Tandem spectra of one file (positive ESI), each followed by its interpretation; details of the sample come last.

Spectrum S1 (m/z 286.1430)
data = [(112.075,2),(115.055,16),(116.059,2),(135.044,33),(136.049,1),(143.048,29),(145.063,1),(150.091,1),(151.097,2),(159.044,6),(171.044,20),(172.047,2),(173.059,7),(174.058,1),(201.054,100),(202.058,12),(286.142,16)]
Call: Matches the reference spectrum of Piperine. Formula C17H19NO3, ion [M+H]+, structure C(=CC=CC(=O)N1CCCCC1)c1ccc2c(c1)OCO2. Isomers are not excluded. (Alkaloids and derivatives). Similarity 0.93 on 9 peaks. Retention 362 s.
Fragment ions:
286.142 precursor
201.054 C12H9O3+ from *C(=O)C=CC=Cc1ccc2c(c1)OCO2
173.059 C11H9O2+ from *C=CC=Cc1ccc2c(c1)OCO2
171.044 C11H7O2+ (loss of C6H13NO)
159.044 C10H7O2+ (loss of C7H13NO)
150.091 C9H12NO+ (loss of C8H8O2)
143.048 C10H7O+ (loss of C7H13NO2)
135.044 C8H7O2+ (loss of C9H13NO)
115.055 C9H7+ (loss of C8H13NO3)
112.075 C6H10NO+ from *C(=O)N1CCCCC1

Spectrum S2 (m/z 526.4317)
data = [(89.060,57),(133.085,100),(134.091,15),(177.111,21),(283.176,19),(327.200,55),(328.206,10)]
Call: Ion C27H60NO8+, likely [M+NH4]+ of C27H56O8; structure open. Likely class: Organooxygen compounds. Estimated probability 0.97. Retention 489 s.
Possible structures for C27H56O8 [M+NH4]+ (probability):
CCCCCCCCCCCCCOCCOCCOCCOCCOCCOCCOCCO (0.19)
CCCCCCCCCCCC(C)OCCOCCOCCOCCOCCOCCOCCO (in silico) (0.10)
something else (0.71)
Fragment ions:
327.200 C14H31O8+ (loss of C13H29N)

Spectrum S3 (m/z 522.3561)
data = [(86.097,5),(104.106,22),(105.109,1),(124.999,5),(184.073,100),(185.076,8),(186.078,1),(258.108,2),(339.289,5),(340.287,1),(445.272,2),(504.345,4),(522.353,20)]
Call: Level 3: LPC 18:1 | C26H52NO7P | [M+H]+. The chain is known only by its carbons and double bonds. Retention 432 s.
Fragment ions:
522.353 precursor
504.345 C26H51NO6P+ (loss of H2O)
339.289 C21H39O3+ (loss of C5H14NO4P)
184.073 C5H15NO4P+
124.999 C2H6O4P+
104.106 C5H14NO+
86.097 C5H12N+

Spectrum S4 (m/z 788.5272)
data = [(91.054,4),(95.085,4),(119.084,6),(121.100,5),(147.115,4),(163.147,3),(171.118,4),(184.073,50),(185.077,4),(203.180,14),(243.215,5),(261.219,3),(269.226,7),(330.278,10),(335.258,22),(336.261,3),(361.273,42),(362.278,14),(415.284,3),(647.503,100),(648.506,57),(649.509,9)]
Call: The ion is C45H75NO8P+. Likely class: Glycerophospholipids. Estimated probability 0.97. Retention 617 s.
Fragment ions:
647.503 C43H67O4+ (loss of C2H8NO4P)
361.273 C23H37O3+
335.258 C21H35O3+
330.278 C22H36NO+
269.226 C20H29+
203.180 C15H23+
184.073 C5H15NO4P+
121.100 C9H13+

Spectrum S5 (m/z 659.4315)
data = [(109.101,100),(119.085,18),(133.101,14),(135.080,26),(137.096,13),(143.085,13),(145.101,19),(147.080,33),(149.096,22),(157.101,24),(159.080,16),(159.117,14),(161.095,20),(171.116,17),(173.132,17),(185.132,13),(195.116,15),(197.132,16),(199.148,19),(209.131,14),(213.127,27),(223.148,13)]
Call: [M+H]+ of Fucoxanthin (C42H58O6); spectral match. CC(=O)OC1CC(C)(C)C(=C=CC(C)=CC=CC(C)=CC=CC=C(C)C=CC=C(C)C(=O)CC23OC2(C)CC(O)CC3(C)C)C(C)(O)C1. Class: Prenol lipids. Retention 515 s.
Fragment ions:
223.148 C17H19+
213.127 C15H17O+
209.131 C16H17+
199.148 C15H19+
197.132 C15H17+
195.116 C15H15+
185.132 C14H17+
173.132 C13H17+
171.116 C13H15+
161.095 C11H13O+
159.117 C12H15+
159.080 C11H11O+
157.101 C12H13+
149.096 C10H13O+
147.080 C10H11O+
145.101 C11H13+
143.085 C11H11+
137.096 C9H13O+
135.080 C9H11O+
133.101 C10H13+
119.085 C9H11+
109.101 C8H13+

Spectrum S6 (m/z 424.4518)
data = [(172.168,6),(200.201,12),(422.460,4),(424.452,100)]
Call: The ion is C28H58NO+. Estimated probability 0.94. Retention 686 s.
Possible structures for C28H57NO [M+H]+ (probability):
N-hexadecyldodecanamide, CCCCCCCCCCCCCCCCNC(=O)CCCCCCCCCCC (0.36)
N-octadecyldecanamide, CCCCCCCCCCCCCCCCCCNC(=O)CCCCCCCCC (0.17)
7,7-dimethyl-N-octadecyloctanamide, CCCCCCCCCCCCCCCCCCNC(=O)CCCCCC(C)(C)C (0.04)
something else (0.43)
Fragment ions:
424.452 precursor
200.201 C12H26NO+
172.168 C10H22NO+

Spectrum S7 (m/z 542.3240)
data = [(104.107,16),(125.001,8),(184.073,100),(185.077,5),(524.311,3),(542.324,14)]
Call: Lipid: LPC 20:5 (C28H48NO7P, [M+H]+). Retention 393 s.
Fragment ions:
542.324 precursor
184.073 C5H15NO4P+
104.107 C5H14NO+

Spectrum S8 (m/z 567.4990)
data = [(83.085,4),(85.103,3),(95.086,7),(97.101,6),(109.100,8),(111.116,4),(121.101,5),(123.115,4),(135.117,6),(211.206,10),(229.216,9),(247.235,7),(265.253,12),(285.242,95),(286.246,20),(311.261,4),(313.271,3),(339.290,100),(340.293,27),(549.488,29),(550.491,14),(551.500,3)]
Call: Ion C35H67O5+, likely [M+H]+ of C35H66O5; structure open. Likely class: Glycerolipids. Estimated probability 0.99. Retention 667 s.
Fragment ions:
549.488 C35H65O4+ (loss of H2O)
339.290 C21H39O3+
285.242 C17H33O3+
265.253 C18H33O+
229.216 C14H29O2+
211.206 C14H27O+
135.117 C10H15+
121.101 C9H13+
111.116 C8H15+
109.100 C8H13+
97.101 C7H13+
95.086 C7H11+
83.085 C6H11+

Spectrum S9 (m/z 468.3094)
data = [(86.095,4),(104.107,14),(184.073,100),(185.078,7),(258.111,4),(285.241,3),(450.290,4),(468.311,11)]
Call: lysophosphatidylcholine; LPC 14:0; C22H46NO7P; [M+H]+. Branching and the place of the chain on the backbone are not determined. Retention 386 s.
Fragment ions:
468.311 precursor
184.073 C5H15NO4P+
104.107 C5H14NO+

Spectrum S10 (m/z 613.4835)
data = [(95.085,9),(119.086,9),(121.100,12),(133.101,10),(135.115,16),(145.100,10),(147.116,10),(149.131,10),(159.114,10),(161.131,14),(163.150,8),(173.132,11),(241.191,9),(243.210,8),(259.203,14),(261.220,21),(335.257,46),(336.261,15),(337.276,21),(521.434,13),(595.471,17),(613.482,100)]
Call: Ion C39H65O5+, likely [M+H]+ of C39H64O5; structure open. Likely class: Glycerolipids. Estimated probability 0.96. Retention 613 s.
Fragment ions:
613.482 precursor
595.471 C39H63O4+ (loss of H2O)
521.434 C36H57O2+ (loss of C3H8O3)
335.257 C21H35O3+
261.220 C18H29O+
243.210 C18H27+
173.132 C13H17+
161.131 C12H17+
147.116 C11H15+
145.100 C11H13+
133.101 C10H13+
121.100 C9H13+
119.086 C9H11+
95.085 C7H11+

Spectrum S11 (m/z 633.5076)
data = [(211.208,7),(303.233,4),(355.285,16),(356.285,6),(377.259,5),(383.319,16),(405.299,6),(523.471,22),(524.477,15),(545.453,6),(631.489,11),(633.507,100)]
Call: Ion C37H70NaO6+, likely [M+Na]+ of C37H70O6; structure open. Likely class: Glycerolipids. Estimated probability 0.97. Retention 647 s.
Fragment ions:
633.507 precursor
405.299 C23H42NaO4+
355.285 C21H39O4+
303.233 C20H31O2+

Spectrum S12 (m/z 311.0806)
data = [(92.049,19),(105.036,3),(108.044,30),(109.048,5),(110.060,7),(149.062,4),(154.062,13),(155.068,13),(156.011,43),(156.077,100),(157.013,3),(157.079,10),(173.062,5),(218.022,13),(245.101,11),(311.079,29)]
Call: Level 2: Sulfadimethoxine | C12H14N4O4S | [M+H]+ | c1(S(=O)(=O)Nc2cc(OC)nc(OC)n2)ccc(N)cc1 Could also be Sulfadoxine (COc1ncnc(NS(=O)(=O)c2ccc(N)cc2)c1OC). Belongs to Benzenoids / Benzene and substituted derivatives. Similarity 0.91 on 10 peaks. Retention 260 s.
Fragment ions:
311.079 precursor
245.101 C12H13N4O2+ (loss of H2O2S)
218.022 C6H8N3O4S+ (loss of C6H7N)
173.062 C8H13O2S+ (loss of C4H2N4O2)
156.077 C6H10N3O2+ (loss of C6H5NO2S)
156.011 C6H6NO2S+ (loss of C6H9N3O2)
155.068 C6H9N3O2+•
154.062 C8H10O3+•
110.060 C6H8NO+
108.044 C6H6NO+
92.049 C6H6N+

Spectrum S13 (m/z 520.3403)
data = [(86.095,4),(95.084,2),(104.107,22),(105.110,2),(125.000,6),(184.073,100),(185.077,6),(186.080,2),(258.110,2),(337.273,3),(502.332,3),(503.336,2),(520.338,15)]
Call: lysophosphatidylcholine; LPC 18:2; C26H50NO7P; [M+H]+. Double-bond position and branching are not determined. Retention 411 s.
Fragment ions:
520.338 precursor
184.073 C5H15NO4P+
125.000 C2H6O4P+
104.107 C5H14NO+
86.095 C5H12N+

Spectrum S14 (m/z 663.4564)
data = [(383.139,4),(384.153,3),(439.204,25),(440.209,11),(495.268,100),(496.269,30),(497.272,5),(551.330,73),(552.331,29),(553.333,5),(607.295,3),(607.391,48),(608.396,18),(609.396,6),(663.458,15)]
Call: Neutral formula C42H63O4P ([M+H]+); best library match Tris(2,4-di-tert-butylphenyl)phosphate, SMILES CC(C)(C)c1ccc(OP(=O)(Oc2ccc(C(C)(C)C)cc2C(C)(C)C)Oc2ccc(C(C)(C)C)cc2C(C)(C)C)c(C(C)(C)C)c1. No standard was run, so an isomer is possible. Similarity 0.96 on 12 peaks. Retention 710 s.
Fragment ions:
663.458 precursor
607.391 C38H56O4P+ (loss of C4H8)
551.330 C34H48O4P+ (loss of C8H16)
439.204 C26H32O4P+
383.139 C22H24O4P+

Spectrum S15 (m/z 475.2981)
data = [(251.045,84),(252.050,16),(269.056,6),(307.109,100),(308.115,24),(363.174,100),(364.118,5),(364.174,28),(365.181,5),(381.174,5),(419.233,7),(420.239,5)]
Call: Ion C28H44O4P+, likely [M+H]+ of C28H43O4P; structure open. Likely class: Organic phosphoric acids and derivatives. Estimated probability 0.90. Retention 499 s.
Possible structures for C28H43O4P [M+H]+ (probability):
bis(2,4-ditert-butylphenyl) hydrogen phosphate, CC(C)(C)c1ccc(OP(=O)(O)Oc2ccc(C(C)(C)C)cc2C(C)(C)C)c(C(C)(C)C)c1 (0.30)
bis(2,6-ditert-butylphenyl) hydrogen phosphate, CC(C)(C)c1cccc(C(C)(C)C)c1OP(=O)(O)Oc1c(C(C)(C)C)cccc1C(C)(C)C (0.07)
CC(C)(C)CC(C)(C)c1ccc(OP(=O)(O)Oc2ccc(C(C)(C)CC(C)(C)C)cc2)cc1 (0.04)
bis(3,5-ditert-butylphenyl) hydrogen phosphate, CC(C)(C)c1cc(OP(=O)(O)Oc2cc(C(C)(C)C)cc(C(C)(C)C)c2)cc(C(C)(C)C)c1 (0.03)
something else (0.56)
Fragment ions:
419.233 C24H36O4P+ (loss of C4H8)
307.109 C16H20O4P+ (loss of C12H24)
251.045 C12H12O4P+

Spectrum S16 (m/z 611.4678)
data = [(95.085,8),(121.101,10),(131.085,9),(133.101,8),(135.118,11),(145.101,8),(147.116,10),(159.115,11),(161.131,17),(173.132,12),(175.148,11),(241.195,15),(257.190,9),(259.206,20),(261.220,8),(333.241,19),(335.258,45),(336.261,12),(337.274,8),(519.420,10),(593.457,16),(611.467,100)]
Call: The ion is C39H63O5+. Estimated probability 0.99. Retention 595 s.
Fragment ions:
611.467 precursor
593.457 C39H61O4+ (loss of H2O)
519.420 C36H55O2+ (loss of C3H8O3)
337.274 C21H37O3+
335.258 C21H35O3+
333.241 C21H33O3+
261.220 C18H29O+
259.206 C18H27O+
257.190 C18H25O+
241.195 C18H25+
175.148 C13H19+
173.132 C13H17+
147.116 C11H15+
145.101 C11H13+
133.101 C10H13+
131.085 C10H11+
121.101 C9H13+
95.085 C7H11+

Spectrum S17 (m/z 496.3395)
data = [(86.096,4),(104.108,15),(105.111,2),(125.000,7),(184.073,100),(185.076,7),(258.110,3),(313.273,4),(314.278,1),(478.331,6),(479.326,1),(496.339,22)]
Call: Fragments are those of a lysophosphatidylcholine. Mass fits LPC 16:0, C24H50NO7P, as [M+H]+. Retention 421 s.
Fragment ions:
496.339 precursor
313.273 C19H37O3+ (loss of C5H14NO4P)
184.073 C5H15NO4P+
125.000 C2H6O4P+
104.108 C5H14NO+

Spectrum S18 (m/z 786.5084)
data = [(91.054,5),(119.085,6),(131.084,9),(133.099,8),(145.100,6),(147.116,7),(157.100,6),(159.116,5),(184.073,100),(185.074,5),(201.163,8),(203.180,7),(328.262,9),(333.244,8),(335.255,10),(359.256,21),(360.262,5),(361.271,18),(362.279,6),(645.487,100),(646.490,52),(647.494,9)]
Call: The ion is C45H73NO8P+. Estimated probability 0.97. Retention 595 s.
Fragment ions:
645.487 C43H65O4+ (loss of C2H8NO4P)
362.279 C19H41NO3P+
361.271 C23H37O3+
359.256 C23H35O3+
328.262 C22H34NO+
203.180 C15H23+
201.163 C15H21+
184.073 C5H15NO4P+
159.116 C12H15+
147.116 C11H15+
145.100 C11H13+
131.084 C10H11+
119.085 C9H11+
91.054 C7H7+

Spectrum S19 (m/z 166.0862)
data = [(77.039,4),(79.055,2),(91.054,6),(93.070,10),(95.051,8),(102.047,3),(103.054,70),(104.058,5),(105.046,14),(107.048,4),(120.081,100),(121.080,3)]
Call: Level 2: Phenylalanine | C9H11NO2 | [M+H]+ | NC(Cc1ccccc1)C(=O)O A positional isomer or stereoisomer could give the same spectrum. Belongs to Organic acids and derivatives > Carboxylic acids and derivatives. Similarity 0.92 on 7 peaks. Retention 29 s.
Fragment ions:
120.081 C8H10N+ phenylalanine immonium
103.054 C8H7+ (loss of CH5NO2)
93.070 C7H9+ from *Cc1ccccc1
91.054 C7H7+ benzyl/tropylium

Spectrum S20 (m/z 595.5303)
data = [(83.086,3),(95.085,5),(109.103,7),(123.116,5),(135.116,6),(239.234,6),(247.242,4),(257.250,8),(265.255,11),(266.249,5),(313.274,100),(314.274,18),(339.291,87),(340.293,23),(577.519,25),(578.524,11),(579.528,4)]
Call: DG 16:0_18:1, C37H70O5, [M+H]+ (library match). Chain lengths come from the fragments; sn-positions and double-bond positions are open. (diacylglycerol). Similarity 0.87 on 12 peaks. Retention 699 s.
Fragment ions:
577.519 C37H69O4+ (loss of H2O)
313.274 C19H37O3+
247.242 C18H31+
135.116 C10H15+
123.116 C9H15+

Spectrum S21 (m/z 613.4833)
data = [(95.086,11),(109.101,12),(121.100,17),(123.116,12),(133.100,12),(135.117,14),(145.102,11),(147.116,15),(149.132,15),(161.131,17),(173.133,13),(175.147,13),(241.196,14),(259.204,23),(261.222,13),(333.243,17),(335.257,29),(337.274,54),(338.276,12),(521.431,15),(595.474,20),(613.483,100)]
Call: Ion C39H65O5+, likely [M+H]+ of C39H64O5; structure open. Likely class: Glycerolipids. Estimated probability 0.94. Retention 614 s.
Fragment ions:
613.483 precursor
337.274 C21H37O3+
335.257 C21H35O3+
333.243 C21H33O3+
261.222 C18H29O+
259.204 C18H27O+
175.147 C13H19+
173.133 C13H17+
149.132 C11H17+
147.116 C11H15+
145.102 C11H13+
135.117 C10H15+
133.100 C10H13+
123.116 C9H15+
121.100 C9H13+
109.101 C8H13+
95.086 C7H11+

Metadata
Source given for the study: food metagenome
Mass spectrometer: maXis
Preparation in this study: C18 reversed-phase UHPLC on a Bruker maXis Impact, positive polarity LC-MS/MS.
Setting: food
Material: mixed sea vegetables, green
Method: maXis Impact C18 RP-UHPLC positive mode
Project: GFOP CMI workshop test data
Keywords: CMI workshop
